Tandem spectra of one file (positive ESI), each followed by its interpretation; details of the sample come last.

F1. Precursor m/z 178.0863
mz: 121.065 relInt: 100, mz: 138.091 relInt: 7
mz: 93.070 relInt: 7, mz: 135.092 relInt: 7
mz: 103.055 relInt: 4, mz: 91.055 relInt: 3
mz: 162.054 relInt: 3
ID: Composition C10H12NO2+; not identified further. RT 8.2 min.
Peak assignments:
93.070 C7H9+ loss of C3H3NO2
121.065 C8H9O+ loss of C2H3NO

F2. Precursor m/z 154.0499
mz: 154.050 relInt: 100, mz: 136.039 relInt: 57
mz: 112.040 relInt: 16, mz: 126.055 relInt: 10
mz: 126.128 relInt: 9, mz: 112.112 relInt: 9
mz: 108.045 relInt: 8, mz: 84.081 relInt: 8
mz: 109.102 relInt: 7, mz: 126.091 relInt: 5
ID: C7H8NO3+; most likely C7H7NO3 as [M+H]+. No structure assigned. RT 9.1 min.
Peak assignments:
108.045 C6H6NO+ loss of CH2O2
112.040 C5H6NO2+ loss of C2H2O
126.055 C6H8NO2+ loss of CO
136.039 C7H6NO2+ loss of H2O
154.050 C7H8NO3+ precursor
Chance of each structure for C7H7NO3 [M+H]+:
0.23 5-Aminosalicylic acid, Nc1ccc(O)c(C(=O)O)c1
0.09 2-Amino-5-hydroxybenzoic acid, Nc1ccc(O)cc1C(=O)O
0.05 3-Hydroxyanthranilic acid, Nc1c(O)cccc1C(=O)O
0.63 not listed

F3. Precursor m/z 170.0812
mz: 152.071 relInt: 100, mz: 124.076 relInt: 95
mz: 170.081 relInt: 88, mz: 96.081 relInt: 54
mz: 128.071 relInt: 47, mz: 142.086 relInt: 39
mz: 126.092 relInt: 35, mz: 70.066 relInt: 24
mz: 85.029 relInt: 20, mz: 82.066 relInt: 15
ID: Composition C8H12NO3+; not identified further. RT 6.0 min.
Peak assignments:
70.066 C4H8N+
82.066 C5H8N+ loss of C3H4O3
85.029 C4H5O2+ loss of C4H7NO
96.081 C6H10N+ loss of C2H2O3
124.076 C7H10NO+ loss of CH2O2
126.092 C7H12NO+ loss of CO2
128.071 C6H10NO2+ loss of C2H2O
142.086 C7H12NO2+ loss of CO
152.071 C8H10NO2+ loss of H2O
170.081 C8H12NO3+ precursor

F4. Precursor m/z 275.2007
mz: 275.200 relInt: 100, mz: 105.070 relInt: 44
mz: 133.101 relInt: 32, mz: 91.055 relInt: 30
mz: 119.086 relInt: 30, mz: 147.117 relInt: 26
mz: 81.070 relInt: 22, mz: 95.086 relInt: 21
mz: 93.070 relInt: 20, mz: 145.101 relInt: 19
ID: Composition C18H27O2+; not identified further. RT 10.1 min.
Peak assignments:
81.070 C6H9+
91.055 C7H7+
93.070 C7H9+
95.086 C7H11+
105.070 C8H9+
119.086 C9H11+
133.101 C10H13+
145.101 C11H13+
147.117 C11H15+
275.200 C18H27O2+ precursor

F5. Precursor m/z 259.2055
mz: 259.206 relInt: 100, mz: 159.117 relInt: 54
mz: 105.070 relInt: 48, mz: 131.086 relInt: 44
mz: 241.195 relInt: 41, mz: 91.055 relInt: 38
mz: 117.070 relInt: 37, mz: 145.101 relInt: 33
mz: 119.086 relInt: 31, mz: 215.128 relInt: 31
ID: Precursor ion composition C18H27O+; no structure assigned. RT 10.5 min.
Peak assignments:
91.055 C7H7+
105.070 C8H9+
117.070 C9H9+
119.086 C9H11+
131.086 C10H11+
145.101 C11H13+
159.117 C12H15+
241.195 C18H25+ loss of H2O
259.206 C18H27O+ precursor

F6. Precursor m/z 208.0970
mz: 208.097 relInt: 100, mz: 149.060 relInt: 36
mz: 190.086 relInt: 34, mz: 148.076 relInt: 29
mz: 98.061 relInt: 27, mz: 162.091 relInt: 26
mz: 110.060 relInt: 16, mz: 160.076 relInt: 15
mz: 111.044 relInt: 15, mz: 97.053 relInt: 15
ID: C11H14NO3+; most likely C11H13NO3 as [M+H]+. No structure assigned. RT 7.2 min.
Peak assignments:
98.061 C5H8NO+
110.060 C6H8NO+ loss of C5H6O2
111.044 C6H7O2+ loss of C5H7NO
148.076 C9H10NO+ loss of C2H4O2
149.060 C9H9O2+ loss of C2H5NO
160.076 C10H10NO+ loss of CH4O2
162.091 C10H12NO+ loss of CH2O2
190.086 C11H12NO2+ loss of H2O
208.097 C11H14NO3+ precursor

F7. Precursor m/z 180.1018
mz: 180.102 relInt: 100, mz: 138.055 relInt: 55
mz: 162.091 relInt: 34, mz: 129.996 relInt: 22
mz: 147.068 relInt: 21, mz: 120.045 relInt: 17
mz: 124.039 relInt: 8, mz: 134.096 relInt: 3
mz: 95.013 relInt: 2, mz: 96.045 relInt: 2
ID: C10H14NO2+; most likely C10H13NO2 as [M+H]+. No structure assigned. RT 10.0 min.
Peak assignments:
95.013 C5H3O2+ loss of C5H11N
120.045 C7H6NO+ loss of C3H8O
124.039 C6H6NO2+ loss of C4H8
134.096 C9H12N+ loss of CH2O2
138.055 C7H8NO2+ loss of C3H6
147.068 C9H9NO+•
162.091 C10H12NO+ loss of H2O
180.102 C10H14NO2+ precursor

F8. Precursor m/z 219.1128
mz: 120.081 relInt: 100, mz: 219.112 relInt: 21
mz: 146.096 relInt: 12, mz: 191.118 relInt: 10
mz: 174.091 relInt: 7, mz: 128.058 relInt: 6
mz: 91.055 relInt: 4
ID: Composition C12H15N2O2+; not identified further. Likely class: Carboxylic acids and derivatives. RT 8.3 min.
Peak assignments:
120.081 C8H10N+ loss of C4H5NO2
146.096 C10H12N+ loss of C2H3NO2
174.091 C11H12NO+ loss of CH3NO
191.118 C11H15N2O+ loss of CO
219.112 C12H15N2O2+ precursor
Chance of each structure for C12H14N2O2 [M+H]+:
0.46 Cyclo(L-Phe-Ala), CC1NC(=O)C(Cc2ccccc2)NC1=O
0.54 not listed

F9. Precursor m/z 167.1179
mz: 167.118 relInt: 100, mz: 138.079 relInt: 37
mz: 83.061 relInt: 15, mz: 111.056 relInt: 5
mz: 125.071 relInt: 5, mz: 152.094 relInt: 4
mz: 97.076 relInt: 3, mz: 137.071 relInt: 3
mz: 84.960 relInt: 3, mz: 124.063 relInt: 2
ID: C9H15N2O+; most likely C9H14N2O as [M+H]+. No structure assigned. RT 9.1 min.
Peak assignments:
83.061 C4H7N2+ loss of C5H8O
97.076 C5H9N2+ loss of C4H6O
111.056 C5H7N2O+ loss of C4H8
125.071 C6H9N2O+ loss of C3H6
137.071 C7H9N2O+ loss of C2H6
138.079 C7H10N2O+•
152.094 C8H12N2O+•
167.118 C9H15N2O+ precursor
Chance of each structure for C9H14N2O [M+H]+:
0.25 CCC(C)c1nccnc1OC
0.03 CCC(C)c1cnc(C)c(O)n1 (in silico)
0.03 CCC(C)c1ncc(C)[nH]c1=O (in silico)
0.69 not listed

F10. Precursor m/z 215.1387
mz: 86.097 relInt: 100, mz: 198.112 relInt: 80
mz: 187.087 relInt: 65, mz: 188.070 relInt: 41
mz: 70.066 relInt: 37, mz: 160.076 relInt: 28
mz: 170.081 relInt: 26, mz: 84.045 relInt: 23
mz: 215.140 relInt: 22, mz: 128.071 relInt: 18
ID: Composition C10H19N2O3+; not identified further. RT 5.6 min.
Peak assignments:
70.066 C4H8N+
84.045 C4H6NO+
86.097 C5H12N+
128.071 C6H10NO2+ loss of C4H9NO
170.081 C8H12NO3+ loss of C2H7N
198.112 C10H16NO3+ loss of NH3
215.140 C10H19N2O3+ precursor

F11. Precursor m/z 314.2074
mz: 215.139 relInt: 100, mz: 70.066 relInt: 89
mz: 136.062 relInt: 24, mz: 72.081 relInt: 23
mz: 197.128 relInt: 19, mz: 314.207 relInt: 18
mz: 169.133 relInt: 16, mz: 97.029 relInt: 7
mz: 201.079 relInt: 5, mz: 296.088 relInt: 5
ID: C15H28N3O4+; most likely C15H27N3O4 as [M+H]+. No structure assigned. RT 7.5 min.
Peak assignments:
70.066 C4H8N+
72.081 C4H10N+
97.029 C5H5O2+
169.133 C9H17N2O+
197.128 C10H17N2O2+
215.139 C10H19N2O3+ loss of C5H9NO
314.207 C15H28N3O4+ precursor
Chance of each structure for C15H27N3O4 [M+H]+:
0.22 Val-Pro-Val, CC(C)C(N)C(=O)N1CCCC1C(=O)NC(C(=O)O)C(C)C
0.08 Pro-Val-Val, CC(C)C(NC(=O)C(NC(=O)C1CCCN1)C(C)C)C(=O)O
0.06 Val-Val-Pro, CC(C)C(N)C(=O)NC(C(=O)N1CCCC1C(=O)O)C(C)C
0.64 not listed

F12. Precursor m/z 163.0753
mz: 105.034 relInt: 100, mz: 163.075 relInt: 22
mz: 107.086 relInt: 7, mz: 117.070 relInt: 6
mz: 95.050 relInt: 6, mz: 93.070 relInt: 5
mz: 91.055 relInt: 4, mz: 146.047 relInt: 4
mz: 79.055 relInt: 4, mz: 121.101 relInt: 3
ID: Composition C10H11O2+; not identified further. RT 10.1 min.
Peak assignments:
91.055 C7H7+ loss of C3H4O2
93.070 C7H9+ loss of C3H2O2
95.050 C6H7O+ loss of C4H4O
105.034 C7H5O+ loss of C3H6O
107.086 C8H11+ loss of C2O2
117.070 C9H9+ loss of CH2O2
163.075 C10H11O2+ precursor

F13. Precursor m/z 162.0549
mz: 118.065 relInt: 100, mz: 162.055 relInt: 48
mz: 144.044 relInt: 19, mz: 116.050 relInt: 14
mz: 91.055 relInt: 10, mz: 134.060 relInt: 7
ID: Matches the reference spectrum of Indole-3-carboxylic acid. Formula C9H7NO2, ion [M+H]+, structure O=C(O)c1c[nH]c2ccccc12. Isomers are not excluded. RT 9.1 min.
Peak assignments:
91.055 C7H7+ loss of C2HNO2
116.050 C8H6N+ loss of CH2O2
118.065 C8H8N+ loss of CO2
134.060 C8H8NO+ loss of CO
144.044 C9H6NO+ loss of H2O
162.055 C9H8NO2+ precursor

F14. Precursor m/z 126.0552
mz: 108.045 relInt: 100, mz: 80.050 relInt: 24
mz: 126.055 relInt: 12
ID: C6H8NO2+; most likely C6H7NO2 as [M+H]+. No structure assigned. RT 6.8 min.
Peak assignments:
80.050 C5H6N+ loss of CH2O2
108.045 C6H6NO+ loss of H2O
126.055 C6H8NO2+ precursor

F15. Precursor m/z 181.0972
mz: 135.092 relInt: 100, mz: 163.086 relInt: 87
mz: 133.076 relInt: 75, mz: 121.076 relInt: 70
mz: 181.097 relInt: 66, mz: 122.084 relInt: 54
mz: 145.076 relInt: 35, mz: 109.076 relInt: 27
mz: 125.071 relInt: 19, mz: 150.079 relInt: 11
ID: Composition C9H13N2O2+; not identified further. RT 7.8 min.
Peak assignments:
109.076 C6H9N2+ loss of C3H4O2
121.076 C7H9N2+ loss of C2H4O2
122.084 C7H10N2+•
125.071 C6H9N2O+ loss of C3H4O
133.076 C8H9N2+ loss of CH4O2
135.092 C8H11N2+ loss of CH2O2
145.076 C9H9N2+ loss of 2 H2O
150.079 C8H10N2O+•
163.086 C9H11N2O+ loss of H2O
181.097 C9H13N2O2+ precursor

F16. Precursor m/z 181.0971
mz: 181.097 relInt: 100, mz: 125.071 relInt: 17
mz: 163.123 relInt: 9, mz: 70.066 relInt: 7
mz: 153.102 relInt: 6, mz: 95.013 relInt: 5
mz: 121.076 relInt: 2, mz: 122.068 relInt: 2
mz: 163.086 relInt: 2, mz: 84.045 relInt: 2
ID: Composition C9H13N2O2+; not identified further. RT 6.0 min.
Peak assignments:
70.066 C4H8N+
84.045 C4H6NO+ loss of C5H7NO
95.013 C5H3O2+ loss of C4H10N2
121.076 C7H9N2+ loss of C2H4O2
125.071 C6H9N2O+ loss of C3H4O
153.102 C8H13N2O+ loss of CO
163.086 C9H11N2O+ loss of H2O
181.097 C9H13N2O2+ precursor

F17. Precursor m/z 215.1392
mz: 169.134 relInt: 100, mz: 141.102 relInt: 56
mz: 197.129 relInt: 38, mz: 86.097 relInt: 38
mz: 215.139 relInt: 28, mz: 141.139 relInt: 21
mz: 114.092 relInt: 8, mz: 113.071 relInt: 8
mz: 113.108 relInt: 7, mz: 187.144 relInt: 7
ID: C10H19N2O3+; most likely C10H18N2O3 as [M+H]+. No structure assigned. RT 6.6 min.
Peak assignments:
86.097 C5H12N+
113.071 C5H9N2O+
113.108 C6H13N2+
114.092 C6H12NO+
141.102 C7H13N2O+ loss of C3H6O2
141.139 C8H17N2+ loss of C2H2O3
169.134 C9H17N2O+ loss of CH2O2
187.144 C9H19N2O2+ loss of CO
197.129 C10H17N2O2+ loss of H2O
215.139 C10H19N2O3+ precursor
Chance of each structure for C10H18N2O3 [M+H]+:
0.23 CC(C)CC1NC(=O)C(C(C)O)NC1=O
0.10 3-butan-2-yl-6-(1-hydroxyethyl)piperazine-2,5-dione, CCC(C)C1NC(=O)C(C(C)O)NC1=O (in silico)
0.03 CC(C)CC1NC(C(C)C(=O)O)NC1=O
0.64 not listed

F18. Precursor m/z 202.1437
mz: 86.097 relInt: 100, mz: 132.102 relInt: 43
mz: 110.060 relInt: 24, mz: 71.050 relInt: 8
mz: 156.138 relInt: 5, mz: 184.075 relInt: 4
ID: C10H20NO3+; most likely C10H19NO3 as [M+H]+. No structure assigned. Likely class: Carboxylic acids and derivatives. RT 9.6 min.
Peak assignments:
71.050 C4H7O+
86.097 C5H12N+
110.060 C6H8NO+ loss of C4H12O2
132.102 C6H14NO2+ loss of C4H6O
156.138 C9H18NO+ loss of CH2O2

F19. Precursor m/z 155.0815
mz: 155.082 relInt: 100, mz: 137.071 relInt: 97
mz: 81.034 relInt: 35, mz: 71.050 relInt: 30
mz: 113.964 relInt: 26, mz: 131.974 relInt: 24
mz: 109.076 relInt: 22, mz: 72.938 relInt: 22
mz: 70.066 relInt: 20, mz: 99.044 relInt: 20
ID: C7H11N2O2+; most likely C7H10N2O2 as [M+H]+. No structure assigned. RT 5.8 min.
Peak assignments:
70.066 C4H8N+ loss of C3H3NO2
71.050 C4H7O+ loss of C3H4N2O
81.034 C5H5O+ loss of C2H6N2O
99.044 C5H7O2+ loss of C2H4N2
109.076 C6H9N2+ loss of CH2O2
137.071 C7H9N2O+ loss of H2O
155.082 C7H11N2O2+ precursor

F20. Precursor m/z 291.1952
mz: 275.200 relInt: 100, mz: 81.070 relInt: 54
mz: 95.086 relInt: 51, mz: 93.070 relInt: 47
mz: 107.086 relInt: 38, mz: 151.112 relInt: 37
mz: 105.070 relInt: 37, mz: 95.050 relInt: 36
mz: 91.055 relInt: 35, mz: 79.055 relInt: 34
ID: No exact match. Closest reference: FA 18:2;O3 ([M+H-2H2O]+ 293.2111), shifted by -2.0157 (-H2). 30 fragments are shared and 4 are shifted. Ion formula C18H27O3+. The link is tentative. RT 10.5 min.
Peak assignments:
79.055 C6H7+
81.070 C6H9+
91.055 C7H7+
93.070 C7H9+
95.050 C6H7O+
95.086 C7H11+
105.070 C8H9+
107.086 C8H11+
151.112 C10H15O+

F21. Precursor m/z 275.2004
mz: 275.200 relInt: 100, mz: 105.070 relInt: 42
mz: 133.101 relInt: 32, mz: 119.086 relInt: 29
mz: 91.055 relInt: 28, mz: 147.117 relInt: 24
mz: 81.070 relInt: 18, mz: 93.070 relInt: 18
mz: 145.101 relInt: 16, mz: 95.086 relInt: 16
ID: Composition C18H27O2+; not identified further. RT 9.6 min.
Peak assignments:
81.070 C6H9+
91.055 C7H7+
93.070 C7H9+
95.086 C7H11+
105.070 C8H9+
119.086 C9H11+
133.101 C10H13+
145.101 C11H13+
147.117 C11H15+
275.200 C18H27O2+ precursor

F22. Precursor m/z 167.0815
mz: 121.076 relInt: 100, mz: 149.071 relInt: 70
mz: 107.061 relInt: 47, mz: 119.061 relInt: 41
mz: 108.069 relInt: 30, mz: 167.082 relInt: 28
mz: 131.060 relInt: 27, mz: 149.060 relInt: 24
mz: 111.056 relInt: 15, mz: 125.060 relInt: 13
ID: Composition C8H11N2O2+; not identified further. RT 6.7 min.
Peak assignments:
107.061 C6H7N2+ loss of C2H4O2
108.069 C6H8N2+•
111.056 C5H7N2O+ loss of C3H4O
119.061 C7H7N2+ loss of CH4O2
121.076 C7H9N2+ loss of CH2O2
125.060 C7H9O2+ loss of CH2N2
131.060 C8H7N2+ loss of 2 H2O
149.071 C8H9N2O+ loss of H2O
167.082 C8H11N2O2+ precursor
Chance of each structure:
0.29 5,7,8,9-tetrahydrooxepino[3,4-b]pyrazin-8-ol, OC1COCc2nccnc2C1 as [M+H]+
0.16 [(7S)-7,8-dihydro-5H-pyrano[3,4-b]pyrazin-7-yl]methanol, OCC1Cc2nccnc2CO1 as [M+H]+
0.03 3-[3-(hydroxymethyl)pyrazin-2-yl]propane-1,2-diol, OCc1nccnc1CC(O)CO as [M+H-H2O]+
0.52 not listed

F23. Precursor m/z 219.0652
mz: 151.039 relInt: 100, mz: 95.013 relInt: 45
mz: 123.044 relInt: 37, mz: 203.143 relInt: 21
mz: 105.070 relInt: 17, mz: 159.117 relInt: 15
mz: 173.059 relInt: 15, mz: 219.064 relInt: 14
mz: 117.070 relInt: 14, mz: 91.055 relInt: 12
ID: C12H11O4+; most likely C12H10O4 as [M+H]+. No structure assigned. RT 9.7 min.
Peak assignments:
91.055 C7H7+
95.013 C5H3O2+
105.070 C8H9+
117.070 C9H9+
123.044 C7H7O2+ loss of C5H4O2
151.039 C8H7O3+ loss of C4H4O
173.059 C11H9O2+ loss of CH2O2
219.064 C12H11O4+ precursor
Chance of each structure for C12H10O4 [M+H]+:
0.43 1,4-bis(furan-2-yl)butane-1,4-dione, O=C(CCC(=O)c1ccco1)c1ccco1
0.05 1,4-bis(furan-3-yl)butane-1,4-dione, O=C(CCC(=O)c1ccoc1)c1ccoc1
0.03 CC(C(=O)c1ccco1)=C(O)c1ccco1 (in silico)
0.49 not listed

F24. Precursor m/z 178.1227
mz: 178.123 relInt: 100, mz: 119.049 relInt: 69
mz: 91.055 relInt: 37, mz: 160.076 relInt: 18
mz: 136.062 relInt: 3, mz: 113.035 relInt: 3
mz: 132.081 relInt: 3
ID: Composition C11H16NO+; not identified further. RT 7.2 min.
Peak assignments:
91.055 C7H7+ loss of C4H9NO
119.049 C8H7O+ loss of C3H9N
178.123 C11H16NO+ precursor
Chance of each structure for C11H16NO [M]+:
0.19 trimethyl(phenacyl)azanium, C[N+](C)(C)CC(=O)c1ccccc1
0.06 [(E)-2-(4-hydroxyphenyl)ethenyl]-trimethylazanium, C[N+](C)(C)C=Cc1ccc(O)cc1
0.06 trimethyl-(4-methylbenzoyl)azanium, Cc1ccc(C(=O)[N+](C)(C)C)cc1
0.04 (2-formylphenyl)methyl-trimethylazanium, C[N+](C)(C)Cc1ccccc1C=O
0.65 not listed

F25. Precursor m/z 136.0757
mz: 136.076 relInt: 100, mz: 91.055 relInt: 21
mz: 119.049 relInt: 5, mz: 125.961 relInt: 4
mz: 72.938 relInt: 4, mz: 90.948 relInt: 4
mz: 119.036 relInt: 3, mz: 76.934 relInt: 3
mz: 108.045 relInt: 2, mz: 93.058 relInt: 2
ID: Composition C8H10NO+; not identified further. RT 6.5 min.
Peak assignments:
91.055 C7H7+ loss of CH3NO
108.045 C6H6NO+ loss of C2H4
119.049 C8H7O+ loss of NH3
136.076 C8H10NO+ precursor

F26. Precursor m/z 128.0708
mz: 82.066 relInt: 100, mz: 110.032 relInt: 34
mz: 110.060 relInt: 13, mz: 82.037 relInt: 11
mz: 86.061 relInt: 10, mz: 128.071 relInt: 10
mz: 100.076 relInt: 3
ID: Composition C6H10NO2+; not identified further. RT 7.0 min.
Peak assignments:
82.066 C5H8N+ loss of CH2O2
86.061 C4H8NO+ loss of C2H2O
110.060 C6H8NO+ loss of H2O
128.071 C6H10NO2+ precursor

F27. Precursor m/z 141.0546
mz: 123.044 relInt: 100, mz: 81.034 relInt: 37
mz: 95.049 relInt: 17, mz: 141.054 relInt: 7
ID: C7H9O3+; most likely C7H8O3 as [M+H]+. No structure assigned. RT 7.7 min.
Peak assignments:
81.034 C5H5O+ loss of C2H4O2
95.049 C6H7O+ loss of CH2O2
123.044 C7H7O2+ loss of H2O
141.054 C7H9O3+ precursor

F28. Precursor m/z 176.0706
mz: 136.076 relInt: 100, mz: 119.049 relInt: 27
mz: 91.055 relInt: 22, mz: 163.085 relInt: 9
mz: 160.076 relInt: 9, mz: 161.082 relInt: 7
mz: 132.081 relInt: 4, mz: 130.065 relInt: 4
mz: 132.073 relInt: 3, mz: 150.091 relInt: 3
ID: Composition C10H10NO2+; not identified further. RT 6.2 min.
Peak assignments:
91.055 C7H7+ loss of C3H3NO2
119.049 C8H7O+ loss of C2H3NO

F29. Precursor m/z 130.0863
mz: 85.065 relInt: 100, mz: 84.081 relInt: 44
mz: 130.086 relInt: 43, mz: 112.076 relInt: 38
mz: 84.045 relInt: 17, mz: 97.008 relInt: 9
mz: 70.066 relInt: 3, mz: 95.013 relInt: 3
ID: C6H12NO2+; most likely C6H11NO2 as [M+H]+. No structure assigned. RT 6.4 min.
Peak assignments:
84.045 C4H6NO+ loss of C2H6O
84.081 C5H10N+ loss of CH2O2
85.065 C5H9O+ loss of CH3NO
112.076 C6H10NO+ loss of H2O
130.086 C6H12NO2+ precursor

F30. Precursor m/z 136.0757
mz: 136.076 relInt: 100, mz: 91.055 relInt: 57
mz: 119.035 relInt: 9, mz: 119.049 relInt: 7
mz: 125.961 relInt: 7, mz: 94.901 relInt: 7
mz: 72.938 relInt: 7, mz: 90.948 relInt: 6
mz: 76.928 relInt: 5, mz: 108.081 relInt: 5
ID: Composition C8H10NO+; not identified further. Possibly formed in the source. RT 6.1 min.
Peak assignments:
91.055 C7H7+ loss of CH3NO
108.081 C7H10N+ loss of CO
119.049 C8H7O+ loss of NH3
136.076 C8H10NO+ precursor

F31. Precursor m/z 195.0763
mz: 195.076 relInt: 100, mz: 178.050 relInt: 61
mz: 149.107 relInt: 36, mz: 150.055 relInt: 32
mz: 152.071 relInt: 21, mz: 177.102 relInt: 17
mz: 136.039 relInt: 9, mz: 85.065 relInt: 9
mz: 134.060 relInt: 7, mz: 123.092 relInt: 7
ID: Composition C9H11N2O3+; not identified further. RT 8.6 min.
Peak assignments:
85.065 C5H9O+
123.092 C7H11N2+ loss of C2O3
134.060 C8H8NO+ loss of CH3NO2
136.039 C7H6NO2+ loss of C2H5NO
150.055 C8H8NO2+ loss of CH3NO
152.071 C8H10NO2+ loss of HNCO
178.050 C9H8NO3+ loss of NH3
195.076 C9H11N2O3+ precursor

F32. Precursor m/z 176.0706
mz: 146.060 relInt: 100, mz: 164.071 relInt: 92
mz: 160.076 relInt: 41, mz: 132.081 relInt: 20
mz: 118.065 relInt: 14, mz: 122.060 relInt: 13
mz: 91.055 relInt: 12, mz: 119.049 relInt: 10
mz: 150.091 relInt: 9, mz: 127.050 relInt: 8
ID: Composition C10H10NO2+; not identified further. RT 7.9 min.
Peak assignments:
91.055 C7H7+ loss of C3H3NO2
118.065 C8H8N+ loss of C2H2O2
119.049 C8H7O+ loss of C2H3NO
122.060 C7H8NO+ loss of C3H2O
132.081 C9H10N+ loss of CO2
146.060 C9H8NO+ loss of CH2O

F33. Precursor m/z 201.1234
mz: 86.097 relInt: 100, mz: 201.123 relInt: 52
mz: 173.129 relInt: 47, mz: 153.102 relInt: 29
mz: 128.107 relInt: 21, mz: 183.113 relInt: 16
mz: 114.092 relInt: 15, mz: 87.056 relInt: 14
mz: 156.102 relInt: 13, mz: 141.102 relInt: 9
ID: Composition C9H17N2O3+; not identified further. RT 5.6 min.
Peak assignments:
86.097 C5H12N+
87.056 C3H7N2O+
114.092 C6H12NO+ loss of C3H5NO2
128.107 C7H14NO+ loss of C2H3NO2
141.102 C7H13N2O+ loss of C2H4O2
153.102 C8H13N2O+ loss of CH4O2
156.102 C8H14NO2+ loss of CH3NO
173.129 C8H17N2O2+ loss of CO
183.113 C9H15N2O2+ loss of H2O
201.123 C9H17N2O3+ precursor

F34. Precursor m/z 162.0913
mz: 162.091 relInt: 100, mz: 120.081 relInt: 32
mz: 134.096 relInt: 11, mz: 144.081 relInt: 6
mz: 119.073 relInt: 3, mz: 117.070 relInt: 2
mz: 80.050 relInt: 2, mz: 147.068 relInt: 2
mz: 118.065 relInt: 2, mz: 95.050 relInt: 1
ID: Composition C10H12NO+; not identified further. RT 8.9 min.
Peak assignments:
80.050 C5H6N+ loss of C5H6O
95.050 C6H7O+ loss of C4H5N
117.070 C9H9+ loss of CH3NO
118.065 C8H8N+ loss of C2H4O
120.081 C8H10N+ loss of C2H2O
134.096 C9H12N+ loss of CO
144.081 C10H10N+ loss of H2O
162.091 C10H12NO+ precursor

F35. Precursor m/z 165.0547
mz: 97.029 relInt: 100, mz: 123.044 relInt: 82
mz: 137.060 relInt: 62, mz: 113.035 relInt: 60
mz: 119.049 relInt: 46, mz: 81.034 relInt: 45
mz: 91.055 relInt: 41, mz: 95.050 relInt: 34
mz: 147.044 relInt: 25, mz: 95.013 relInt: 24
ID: Composition C9H9O3+; not identified further. RT 7.9 min.
Peak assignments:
81.034 C5H5O+ loss of C4H4O2
91.055 C7H7+ loss of C2H2O3
95.013 C5H3O2+ loss of C4H6O
95.050 C6H7O+ loss of C3H2O2
97.029 C5H5O2+ loss of C4H4O
119.049 C8H7O+ loss of CH2O2
123.044 C7H7O2+ loss of C2H2O
137.060 C8H9O2+ loss of CO
147.044 C9H7O2+ loss of H2O

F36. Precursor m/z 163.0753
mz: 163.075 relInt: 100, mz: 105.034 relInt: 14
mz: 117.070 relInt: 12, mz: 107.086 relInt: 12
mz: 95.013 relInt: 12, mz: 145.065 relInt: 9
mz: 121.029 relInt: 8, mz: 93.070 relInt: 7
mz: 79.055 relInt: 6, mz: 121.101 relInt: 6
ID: Composition C10H11O2+; not identified further. RT 9.6 min.
Peak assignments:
79.055 C6H7+ loss of C4H4O2
93.070 C7H9+ loss of C3H2O2
95.013 C5H3O2+ loss of C5H8
105.034 C7H5O+ loss of C3H6O
107.086 C8H11+ loss of C2O2
117.070 C9H9+ loss of CH2O2
121.029 C7H5O2+ loss of C3H6
145.065 C10H9O+ loss of H2O
163.075 C10H11O2+ precursor

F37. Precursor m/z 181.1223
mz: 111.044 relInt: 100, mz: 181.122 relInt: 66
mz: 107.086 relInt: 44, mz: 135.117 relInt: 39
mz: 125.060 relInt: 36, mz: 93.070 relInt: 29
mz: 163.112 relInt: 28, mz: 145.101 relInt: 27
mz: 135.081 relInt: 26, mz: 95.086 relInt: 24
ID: C11H17O2+; most likely C11H16O2 as [M+H]+. No structure assigned. RT 10.4 min.
Peak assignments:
93.070 C7H9+ loss of C4H8O2
95.086 C7H11+ loss of C4H6O2
107.086 C8H11+ loss of C3H6O2
111.044 C6H7O2+ loss of C5H10
125.060 C7H9O2+ loss of C4H8
135.081 C9H11O+ loss of C2H6O
135.117 C10H15+ loss of CH2O2
145.101 C11H13+ loss of 2 H2O
163.112 C11H15O+ loss of H2O
181.122 C11H17O2+ precursor

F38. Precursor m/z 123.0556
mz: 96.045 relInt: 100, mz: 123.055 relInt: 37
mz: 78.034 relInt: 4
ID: C6H7N2O+; most likely C6H6N2O as [M+H]+. No structure assigned. RT 7.0 min.
Peak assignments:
96.045 C5H6NO+ loss of HCN
123.055 C6H7N2O+ precursor
Chance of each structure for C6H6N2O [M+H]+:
0.25 Nicotinamide, NC(=O)c1cccnc1
0.11 Picolinamide, NC(=O)c1ccccn1
0.64 not listed

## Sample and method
MS platform: Q Exactive
Study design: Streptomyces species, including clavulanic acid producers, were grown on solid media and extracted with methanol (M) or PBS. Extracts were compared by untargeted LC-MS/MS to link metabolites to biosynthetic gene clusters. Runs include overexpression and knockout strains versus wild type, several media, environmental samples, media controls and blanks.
Run type: medium control
Extract: methanol
Medium: YMS
Data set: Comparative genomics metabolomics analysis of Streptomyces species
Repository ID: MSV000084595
